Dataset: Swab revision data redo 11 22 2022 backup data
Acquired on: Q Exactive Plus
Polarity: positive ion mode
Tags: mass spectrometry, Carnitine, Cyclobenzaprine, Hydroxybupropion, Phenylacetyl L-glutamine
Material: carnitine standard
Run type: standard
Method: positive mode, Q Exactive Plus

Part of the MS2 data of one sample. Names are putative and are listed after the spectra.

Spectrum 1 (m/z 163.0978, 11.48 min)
54.035 456 C3H4N+, 68.050 39, 81.045 368 C4H5N2+, 82.053 176, 83.061 14, 95.061 134 C5H7N2+, 96.045 11, 97.076 79 C5H9N2+, 105.034 14, 105.045 19, 120.056 20, 121.076 23, 122.071 999 C6H8N3+, 123.079 117 C6H9N3+•, 136.087 226 C7H10N3+, 140.082 100, 146.071 14, 163.098 667 precursor
Spectrum 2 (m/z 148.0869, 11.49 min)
56.050 15, 66.034 171 C4H4N+, 80.050 35 C5H6N+, 92.050 15, 103.054 17, 105.045 9, 105.070 11, 107.061 573 C6H7N2+, 108.056 12, 108.068 39, 114.015 9, 120.045 35, 120.056 11, 121.076 50 C7H9N2+, 125.071 31, 131.049 38, 131.059 9, 133.063 10, 148.087 999 precursor
Spectrum 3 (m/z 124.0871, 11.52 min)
54.035 63 C3H4N+, 56.050 24 C3H6N+, 68.050 26 C4H6N+, 70.998 8, 71.002 6, 80.050 12 C5H6N+, 81.045 212 C4H5N2+, 82.066 7, 83.061 104 C4H7N2+, 95.061 9 C5H7N2+, 96.045 17, 96.069 9, 97.040 7, 97.077 14 C5H9N2+, 107.061 28 C6H7N2+, 124.087 999 precursor
Spectrum 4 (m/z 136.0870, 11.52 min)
54.035 50 C3H4N+, 56.050 11, 58.029 15, 68.050 55 C4H6N+, 79.055 11, 80.050 16 C5H6N+, 91.055 142, 92.050 50 C6H6N+, 93.045 14, 95.061 145 C5H7N2+, 96.069 195, 105.034 41, 108.045 19, 108.056 33 C5H6N3+, 109.076 406 C6H9N2+, 119.035 13, 119.060 19 C7H7N2+, 136.087 999 precursor
Spectrum 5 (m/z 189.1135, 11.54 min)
66.035 418 C4H4N+, 79.065 52, 93.896 56, 107.061 882 C6H7N2+, 109.076 67 C6H9N2+, 147.055 73, 148.087 999 C8H10N3+, 149.096 97, 172.087 84 C10H10N3+, 189.114 742 precursor
Spectrum 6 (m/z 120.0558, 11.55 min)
52.019 37 C3H2N+, 65.039 24 C5H5+, 66.034 58 C4H4N+, 70.958 25, 73.913 20, 79.030 178 C4H3N2+, 80.037 69 C4H4N2+•, 92.050 67, 93.045 229 C5H5N2+, 113.964 109, 120.056 999 precursor
Spectrum 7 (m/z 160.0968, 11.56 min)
57.071 999 C4H9+, 69.070 60 C5H9+, 70.066 61 C4H8N+, 76.040 766 C2H6NO2+, 85.065 374 C5H9O+, 86.061 85 C4H8NO+, 92.037 110, 93.045 126, 98.061 569 C5H8NO+, 100.076 264 C5H10NO+, 112.076 57 C6H10NO+, 113.058 101, 114.092 128 C6H12NO+, 118.040 100, 119.048 277, 119.061 119, 120.056 889, 133.064 230, 138.066 302, 142.086 578 C7H12NO2+, 145.051 59, 160.097 249 precursor
Spectrum 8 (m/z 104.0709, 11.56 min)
58.066 999 C3H8N+, 60.082 230 C3H10N+, 61.040 22, 94.126 17, 104.071 153 precursor
Spectrum 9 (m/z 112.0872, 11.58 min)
54.035 17 C3H4N+, 56.050 69 C3H6N+, 57.046 14 C2H5N2+, 58.066 57 C3H8N+, 65.042 10, 68.050 40 C4H6N+, 69.045 18 C3H5N2+, 70.029 10, 70.066 143 C4H8N+, 71.061 88 C3H7N2+, 71.069 19, 81.045 35 C4H5N2+, 82.053 11, 83.061 11 C4H7N2+, 84.046 12, 84.056 16 C3H6N3+, 84.081 28, 85.077 46 C4H9N2+, 89.003 31, 95.024 28, 95.061 70 C5H7N2+, 112.087 999 precursor
Spectrum 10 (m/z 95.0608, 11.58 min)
54.035 507 C3H4N+, 55.042 9, 66.035 12, 67.030 9, 67.055 8, 68.050 131 C4H6N+, 78.034 20 C5H4N+, 95.061 999 precursor
Spectrum 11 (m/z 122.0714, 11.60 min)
53.039 6, 54.035 53 C3H4N+, 68.050 51 C4H6N+, 70.925 6, 79.055 47, 80.050 6, 81.045 210 C4H5N2+, 82.048 12, 82.053 28, 93.045 6, 94.066 5, 95.061 140 C5H7N2+, 96.045 15, 105.034 89, 105.045 20 C6H5N2+, 122.071 999 precursor
Spectrum 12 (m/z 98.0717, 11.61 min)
54.035 164 C3H4N+, 56.038 8, 56.050 20, 57.045 209 C2H5N2+, 70.066 29, 71.031 9, 71.061 35 C3H7N2+, 81.045 612 C4H5N2+, 83.073 8, 98.072 999 precursor
Spectrum 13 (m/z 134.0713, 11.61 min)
56.050 19 C3H6N+, 66.034 56 C4H4N+, 80.050 40 C5H6N+, 81.045 19 C4H5N2+, 93.045 122 C5H5N2+, 106.065 35, 107.061 135 C6H7N2+, 134.071 999 precursor
Spectrum 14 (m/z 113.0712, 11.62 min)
54.035 142 C3H4N+, 56.050 10, 58.066 16, 59.061 10, 60.045 15, 68.050 25, 69.034 10, 70.030 51 C3H4NO+, 70.066 42 C4H8N+, 71.050 16, 71.061 11, 72.045 17, 72.938 12, 83.061 999 C4H7N2+, 85.077 25, 90.001 10, 95.024 12, 95.061 75 C5H7N2+, 96.008 43, 96.081 51, 113.071 188 precursor
Spectrum 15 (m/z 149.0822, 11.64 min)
67.030 566 C3H3N2+, 68.050 46 C4H6N+, 79.030 47 C4H3N2+, 81.045 61 C4H5N2+, 105.034 28, 106.040 69 C5H4N3+, 107.061 122 C6H7N2+, 108.045 29, 108.057 140 C5H6N3+, 108.069 184 C6H8N2+•, 122.071 186 C6H8N3+, 134.071 25, 140.082 33, 149.082 999 precursor
Spectrum 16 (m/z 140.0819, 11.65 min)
56.050 18, 57.046 81 C2H5N2+, 57.935 27, 58.030 178 C2H4NO+, 59.061 18, 68.050 42 C4H6N+, 70.066 65 C4H8N+, 71.061 86 C3H7N2+, 81.045 84 C4H5N2+, 84.045 17, 95.061 62 C5H7N2+, 96.045 25, 97.064 15, 98.072 999 C4H8N3+, 99.056 166 C4H7N2O+, 112.040 20, 112.076 15, 112.087 51 C5H10N3+, 116.972 51, 122.071 559 C6H8N3+, 123.055 22, 140.082 650 precursor
Spectrum 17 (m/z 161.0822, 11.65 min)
52.019 18, 54.035 13, 66.034 44 C4H4N+, 67.030 45 C3H3N2+, 68.050 29, 79.030 190 C4H3N2+, 80.038 15, 81.045 24, 93.045 160 C5H5N2+, 107.061 60 C6H7N2+, 118.065 15, 120.056 697 C6H6N3+, 121.064 753 C6H7N3+•, 122.071 15, 134.071 175 C7H8N3+, 135.067 13, 138.067 92, 161.082 999 precursor
Spectrum 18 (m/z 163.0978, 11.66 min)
54.035 423 C3H4N+, 68.050 34, 81.045 348 C4H5N2+, 82.053 184, 83.061 10, 95.061 96 C5H7N2+, 97.076 74 C5H9N2+, 105.034 15, 105.045 10, 106.037 15, 107.061 11, 121.076 38, 122.071 999 C6H8N3+, 123.079 134 C6H9N3+•, 136.087 280 C7H10N3+, 140.082 89, 163.098 683 precursor
Spectrum 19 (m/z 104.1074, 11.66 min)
58.066 619 C3H8N+, 60.081 279 C3H10N+, 104.107 999 precursor
Spectrum 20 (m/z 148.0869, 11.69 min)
53.039 19, 66.035 192 C4H4N+, 80.050 53 C5H6N+, 86.058 17, 92.050 20, 101.039 18, 103.054 24, 105.070 25, 107.061 677 C6H7N2+, 108.069 37, 120.044 35, 120.056 22, 121.076 40 C7H9N2+, 125.071 40, 131.049 55, 148.087 999 precursor
Spectrum 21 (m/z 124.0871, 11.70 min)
54.035 53 C3H4N+, 56.050 23 C3H6N+, 68.050 25 C4H6N+, 80.050 8, 81.045 232 C4H5N2+, 82.053 7, 83.024 5, 83.061 103 C4H7N2+, 95.061 8, 96.045 13, 96.068 9, 97.040 7, 97.076 10 C5H9N2+, 107.061 23 C6H7N2+, 124.087 999 precursor
Spectrum 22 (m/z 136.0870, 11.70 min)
54.035 47 C3H4N+, 56.050 11, 58.029 24, 68.050 61 C4H6N+, 80.050 16, 81.045 18, 91.055 159, 92.050 61 C6H6N+, 95.061 201 C5H7N2+, 96.044 12, 96.069 243, 105.034 23, 107.061 13, 108.045 18, 108.056 24 C5H6N3+, 109.076 461 C6H9N2+, 119.035 19, 121.063 18, 136.087 999 precursor
Spectrum 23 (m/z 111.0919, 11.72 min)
56.050 16 C3H6N+, 68.050 23 C4H6N+, 69.045 8, 70.029 9, 70.066 271 C4H8N+, 82.053 5, 82.066 9, 83.061 48 C4H7N2+, 84.081 15 C5H10N+, 88.005 24, 94.066 18 C6H8N+, 96.069 11, 97.010 6, 111.092 999 precursor
Spectrum 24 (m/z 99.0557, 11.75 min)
54.034 8 C3H4N+, 55.038 9, 56.050 61 C3H6N+, 57.046 49 C2H5N2+, 58.029 134 C2H4NO+, 58.066 18, 69.045 7 C3H5N2+, 71.061 32 C3H7N2+, 72.045 144 C3H6NO+, 81.045 27 C4H5N2+, 82.029 7 C4H4NO+, 82.048 23, 82.066 50, 99.056 999 precursor
Spectrum 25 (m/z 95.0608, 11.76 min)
54.035 547 C3H4N+, 55.042 10, 66.035 15, 67.030 12, 67.055 7, 68.050 129 C4H6N+, 78.034 16, 95.061 999 precursor

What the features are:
1 (163.0978): Ion formula C8H11N4+; adduct and structure open.
2 (148.0869): Ion formula C8H10N3+; adduct and structure open.
3 (124.0871): Ion formula C6H10N3+; adduct and structure open.
4 (136.0870): Ion formula C7H10N3+; adduct and structure open. Possibly an in-source product of 1.
5 (189.1135): Ion formula C10H13N4+; adduct and structure open.
6 (120.0558): Ion formula C6H6N3+; adduct and structure open.
7 (160.0968): C7H14NO3+; most likely C7H13NO3 as [M+H]+. No structure assigned.
8 (104.0709): C4H10NO2+; most likely C4H9NO2 as [M+H]+. No structure assigned. Likely class: Carboxylic acids and derivatives.
Chance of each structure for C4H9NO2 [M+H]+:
0.30 Dimethylglycine, CN(C)CC(=O)O
0.07 N-Ethylglycine, CCNCC(=O)O
0.06 3-amino-1-hydroxybutan-2-one, CC(N)C(=O)CO
0.57 not listed
9 (112.0872): Ion formula C5H10N3+; adduct and structure open.
10 (95.0608): Ion formula C5H7N2+; adduct and structure open.
11 (122.0714): Ion formula C6H8N3+; adduct and structure open.
12 (98.0717): Ion formula C4H8N3+; adduct and structure open. Co-elutes with 16, which gives this ion as a fragment: possibly formed in the source.
13 (134.0713): Ion formula C7H8N3+; adduct and structure open.
14 (113.0712): Ion formula C5H9N2O+; adduct and structure open.
15 (149.0822): Ion formula C7H9N4+; adduct and structure open.
16 (140.0819): C6H10N3O+; most likely C6H9N3O as [M+H]+. No structure assigned.
17 (161.0822): Ion formula C8H9N4+; adduct and structure open.
18 (163.0978): Ion formula C8H11N4+; adduct and structure open.
19 (104.1074): Ion formula C5H14NO+; adduct and structure open. Likely class: Organonitrogen compounds.
20 (148.0869): Ion formula C8H10N3+; adduct and structure open.
21 (124.0871): Ion formula C6H10N3+; adduct and structure open.
22 (136.0870): Ion formula C7H10N3+; adduct and structure open.
23 (111.0919): Ion formula C6H11N2+; adduct and structure open.
24 (99.0557): Ion formula C4H7N2O+; adduct and structure open.
25 (95.0608): Ion formula C5H7N2+; adduct and structure open.
